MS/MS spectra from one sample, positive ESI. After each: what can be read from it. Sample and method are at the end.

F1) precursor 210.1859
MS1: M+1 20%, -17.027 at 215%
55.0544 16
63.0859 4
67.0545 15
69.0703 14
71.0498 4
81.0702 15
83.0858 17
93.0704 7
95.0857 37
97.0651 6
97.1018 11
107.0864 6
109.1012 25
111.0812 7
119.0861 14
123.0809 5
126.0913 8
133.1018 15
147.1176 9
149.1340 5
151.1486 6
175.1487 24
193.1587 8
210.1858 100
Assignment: Assigned ions: 175.1487 C13H19+, 109.1012 C8H13+, 95.0857 C7H11+. The ion is C13H24NO+. Confidence 1.00. RT = 5.3 min CE 30.

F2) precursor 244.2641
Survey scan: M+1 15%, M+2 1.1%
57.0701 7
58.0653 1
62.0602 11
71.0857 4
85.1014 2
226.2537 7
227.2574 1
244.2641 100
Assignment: Peaks explained: 226.2537 C15H32N+, 62.0602 C2H8NO+. The ion is C15H34NO+. Confidence 1.00. RT = 5.3 min CE 30.

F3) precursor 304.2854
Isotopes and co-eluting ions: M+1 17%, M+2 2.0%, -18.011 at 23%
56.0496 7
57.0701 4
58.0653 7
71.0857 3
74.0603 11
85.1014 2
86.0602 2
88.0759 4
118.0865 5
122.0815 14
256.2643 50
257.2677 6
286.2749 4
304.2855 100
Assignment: Main product ions: 256.2643 C16H34NO+, 122.0815 C4H12NO3+, 118.0865 C5H12NO2+, 74.0603 C3H8NO+, 58.0653 C3H8N+, 56.0496 C3H6N+. The ion is C17H38NO3+. Likely class: Organonitrogen compounds. Confidence 0.98. RT = 5.4 min CE 30.

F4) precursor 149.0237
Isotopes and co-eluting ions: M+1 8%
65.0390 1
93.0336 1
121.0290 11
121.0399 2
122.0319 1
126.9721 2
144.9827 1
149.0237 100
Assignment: Fragments: 121.0290 C7H5O2+, 93.0336 C6H5O+, 65.0390 C5H5+. The ion is C8H5O3+. Confidence 1.00. RT = 5.4 min CE 30.

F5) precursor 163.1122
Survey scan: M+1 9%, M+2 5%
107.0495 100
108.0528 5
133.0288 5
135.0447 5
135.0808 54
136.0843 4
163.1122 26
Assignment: Peaks explained: 135.0808 C9H11O+, 107.0495 C7H7O+. The ion is C11H15O+. Confidence 1.00. RT = 5.4 min CE 30.
Ranked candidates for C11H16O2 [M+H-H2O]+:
  1-(4-ethoxyphenyl)propan-1-ol, CCOc1ccc(C(O)CC)cc1 18%
  other 82%

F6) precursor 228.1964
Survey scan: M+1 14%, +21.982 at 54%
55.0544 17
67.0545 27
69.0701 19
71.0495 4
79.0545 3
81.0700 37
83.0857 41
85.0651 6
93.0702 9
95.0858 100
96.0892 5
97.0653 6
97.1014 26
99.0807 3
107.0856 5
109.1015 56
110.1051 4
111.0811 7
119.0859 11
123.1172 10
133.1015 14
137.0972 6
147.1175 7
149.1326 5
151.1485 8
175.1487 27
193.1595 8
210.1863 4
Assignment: Peaks explained: 175.1487 C13H19+, 109.1015 C8H13+, 95.0858 C7H11+, 83.0857 C6H11+, 81.0700 C6H9+, 67.0545 C5H7+. The ion is C13H26NO2+. Likely class: Fatty Acyls. Confidence 1.00. RT = 5.4 min CE 30.

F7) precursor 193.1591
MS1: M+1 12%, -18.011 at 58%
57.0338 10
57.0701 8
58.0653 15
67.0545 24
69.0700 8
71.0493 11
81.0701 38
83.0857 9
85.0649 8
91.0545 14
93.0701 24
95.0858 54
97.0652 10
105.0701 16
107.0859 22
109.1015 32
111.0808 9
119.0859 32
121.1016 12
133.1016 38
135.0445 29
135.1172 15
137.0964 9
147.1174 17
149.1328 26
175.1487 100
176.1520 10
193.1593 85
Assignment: Assigned ions: 175.1487 C13H19+, 133.1016 C10H13+, 119.0859 C9H11+, 109.1015 C8H13+, 95.0858 C7H11+, 81.0701 C6H9+. The ion is C13H21O+. May be an in-source fragment. Confidence 1.00. RT = 5.4 min CE 30.

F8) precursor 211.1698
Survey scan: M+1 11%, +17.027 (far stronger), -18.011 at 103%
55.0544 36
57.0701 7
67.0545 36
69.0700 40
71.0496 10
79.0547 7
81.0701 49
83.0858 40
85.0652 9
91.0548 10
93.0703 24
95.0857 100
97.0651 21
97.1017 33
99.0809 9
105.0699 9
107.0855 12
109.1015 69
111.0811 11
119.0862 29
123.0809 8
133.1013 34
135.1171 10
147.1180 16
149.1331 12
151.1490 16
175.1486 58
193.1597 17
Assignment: Main product ions: 175.1486 C13H19+, 109.1015 C8H13+, 95.0857 C7H11+, 81.0701 C6H9+. The ion is C13H23O2+. Confidence 1.00. RT = 5.4 min CE 30.

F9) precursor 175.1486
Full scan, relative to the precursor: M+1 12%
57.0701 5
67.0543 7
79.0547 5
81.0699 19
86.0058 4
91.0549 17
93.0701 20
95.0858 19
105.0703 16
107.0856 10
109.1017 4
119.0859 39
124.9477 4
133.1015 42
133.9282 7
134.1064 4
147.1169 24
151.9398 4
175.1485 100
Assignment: Fragments: 147.1169 C11H15+, 133.1015 C10H13+, 119.0859 C9H11+, 95.0858 C7H11+, 93.0701 C7H9+, 81.0699 C6H9+. The ion is C13H19+. May be an in-source fragment. Confidence 1.00. RT = 5.4 min CE 30.

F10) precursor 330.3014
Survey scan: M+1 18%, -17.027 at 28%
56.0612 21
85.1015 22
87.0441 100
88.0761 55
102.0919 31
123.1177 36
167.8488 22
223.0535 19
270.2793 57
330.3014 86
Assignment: Assigned ions: 270.2793 C17H36NO+, 123.1177 C9H15+, 102.0919 C5H12NO+, 88.0761 C4H10NO+, 87.0441 C4H7O2+, 85.1015 C6H13+. The ion is C19H40NO3+. Confidence 0.98. RT = 5.4 min CE 30.
Ranked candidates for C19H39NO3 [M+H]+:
  CCCCCCCCCCCCCN(CCO)CCOC(C)=O (in silico) 14%
  other 86%

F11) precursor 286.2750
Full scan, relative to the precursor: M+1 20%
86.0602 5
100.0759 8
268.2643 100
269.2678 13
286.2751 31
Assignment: Fragments: 268.2643 C17H34NO+, 100.0759 C5H10NO+, 86.0602 C4H8NO+. C17H36NO2+; most likely C17H35NO2 as [M+H]+. No structure assigned. Confidence 0.88. RT = 5.4 min CE 30.

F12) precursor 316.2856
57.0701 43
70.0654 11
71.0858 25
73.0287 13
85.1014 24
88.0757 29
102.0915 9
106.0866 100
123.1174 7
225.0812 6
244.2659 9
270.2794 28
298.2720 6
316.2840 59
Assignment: Fragment formulas: 106.0866 C4H12NO2+, 57.0701 C4H9+. The ion is C18H38NO3+. Confidence 1.00. RT = 5.5 min CE 30.
Ranked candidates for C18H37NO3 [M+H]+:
  N,N-bis(2-hydroxyethyl)tetradecanamide, CCCCCCCCCCCCCC(=O)N(CCO)CCO 24%
  other 76%

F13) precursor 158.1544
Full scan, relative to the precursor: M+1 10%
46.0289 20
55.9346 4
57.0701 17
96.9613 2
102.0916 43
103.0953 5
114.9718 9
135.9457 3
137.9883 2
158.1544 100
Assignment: C9H20NO+; most likely C9H19NO as [M+H]+. No structure assigned. Confidence 0.95. RT = 5.5 min CE 30.

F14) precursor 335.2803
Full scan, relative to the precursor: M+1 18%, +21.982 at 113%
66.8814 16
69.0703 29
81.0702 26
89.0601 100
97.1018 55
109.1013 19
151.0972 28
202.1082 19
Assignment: Assigned ions: 151.0972 C6H15O4+, 97.1018 C7H13+, 69.0703 C5H9+. Best ion formula, uncertain: C18H39O5+. Confidence 0.85. RT = 5.6 min CE 30.
Ranked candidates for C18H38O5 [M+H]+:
  2-[2-[2-(2-decoxyethoxy)ethoxy]ethoxy]ethanol, CCCCCCCCCCOCCOCCOCCOCCO 26%
  other 74%

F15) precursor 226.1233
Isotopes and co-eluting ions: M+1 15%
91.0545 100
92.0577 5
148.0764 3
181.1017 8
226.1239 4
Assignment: Main product ions: 181.1017 C14H13+, 91.0545 C7H7+. The ion is C15H16NO+. Confidence 1.00. RT = 5.7 min CE 30.

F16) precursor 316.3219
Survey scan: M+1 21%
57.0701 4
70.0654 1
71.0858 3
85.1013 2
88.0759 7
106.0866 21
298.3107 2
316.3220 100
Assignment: Assigned ions: 85.1013 C6H13+, 71.0858 C5H11+, 57.0701 C4H9+. The ion is C19H42NO2+. Confidence 1.00. RT = 5.7 min CE 30.

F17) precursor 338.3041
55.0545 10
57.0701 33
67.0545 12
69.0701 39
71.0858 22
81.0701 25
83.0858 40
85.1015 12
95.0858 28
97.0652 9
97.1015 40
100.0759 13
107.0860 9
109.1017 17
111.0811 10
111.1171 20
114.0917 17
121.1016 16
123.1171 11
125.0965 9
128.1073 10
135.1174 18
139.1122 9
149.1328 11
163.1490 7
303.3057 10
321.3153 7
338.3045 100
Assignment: The ion is C19H41NNaO2+. Another ion of the same compound would help confirm this. Confidence 0.98. RT = 5.7 min CE 30.

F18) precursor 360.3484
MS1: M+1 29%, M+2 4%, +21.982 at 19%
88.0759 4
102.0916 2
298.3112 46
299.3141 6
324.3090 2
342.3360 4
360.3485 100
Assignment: Main product ions: 298.3112 C19H40NO+, 102.0916 C5H12NO+, 88.0759 C4H10NO+. C21H46NO3+; most likely C21H45NO3 as [M+H]+. No structure assigned. Confidence 0.88. RT = 5.7 min CE 30.
Ranked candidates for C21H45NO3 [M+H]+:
  CCCCCCCCCCCCCCCN(CCO)CCOCCO (in silico) 21%
  other 79%

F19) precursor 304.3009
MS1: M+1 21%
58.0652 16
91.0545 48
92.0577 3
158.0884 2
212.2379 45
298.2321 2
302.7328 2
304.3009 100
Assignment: Assigned ions: 212.2379 C14H30N+, 91.0545 C7H7+, 58.0652 C3H8N+. The ion is C21H38N+. Likely class: Benzene and substituted derivatives. Confidence 1.00. RT = 5.7 min CE 30.

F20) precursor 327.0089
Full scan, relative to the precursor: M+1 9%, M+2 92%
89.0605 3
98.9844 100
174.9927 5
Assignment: The ion is C9H19Cl3O4P+. Likely class: Organic phosphoric acids and derivatives. Confidence 0.98. RT = 5.7 min CE 30.
Ranked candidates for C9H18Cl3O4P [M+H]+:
  Tris(1-chloro-2-propyl)phosphate, CC(CCl)OP(=O)(OC(C)CCl)OC(C)CCl 28%
  bis(1-chloropropan-2-yl) 2-chloropropyl phosphate, CC(Cl)COP(=O)(OC(C)CCl)OC(C)CCl 5%
  Tris(2-chloropropyl) phosphate, CC(Cl)COP(=O)(OCC(C)Cl)OCC(C)Cl 4%
  other 63%

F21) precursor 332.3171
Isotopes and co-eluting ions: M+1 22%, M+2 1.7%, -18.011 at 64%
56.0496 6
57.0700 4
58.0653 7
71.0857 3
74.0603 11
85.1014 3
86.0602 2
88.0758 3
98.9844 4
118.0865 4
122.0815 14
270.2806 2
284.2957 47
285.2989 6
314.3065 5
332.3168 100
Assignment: Fragments: 284.2957 C18H38NO+, 122.0815 C4H12NO3+, 74.0603 C3H8NO+. The ion is C19H42NO3+. Likely class: Organonitrogen compounds. Confidence 0.97. RT = 5.8 min CE 30.

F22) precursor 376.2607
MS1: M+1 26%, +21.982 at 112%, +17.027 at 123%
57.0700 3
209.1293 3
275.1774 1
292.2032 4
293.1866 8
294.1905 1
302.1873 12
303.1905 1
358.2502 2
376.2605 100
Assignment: Assigned ions: 302.1873 C17H24N3O2+, 293.1866 C16H25N2O3+, 292.2032 C16H26N3O2+, 57.0700 C4H9+. The ion is C21H34N3O3+. Likely class: Benzene and substituted derivatives. Confidence 0.93. RT = 5.8 min CE 30.

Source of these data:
Organism: Acinetobacter johnsonii
Acquired on: Thermo Orbitrap Exploris 120
Treatment: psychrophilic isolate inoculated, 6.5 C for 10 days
Strain: isolate F22
Group: psychrophile
Material: sterilized milk culture
Method: positive ion mode
This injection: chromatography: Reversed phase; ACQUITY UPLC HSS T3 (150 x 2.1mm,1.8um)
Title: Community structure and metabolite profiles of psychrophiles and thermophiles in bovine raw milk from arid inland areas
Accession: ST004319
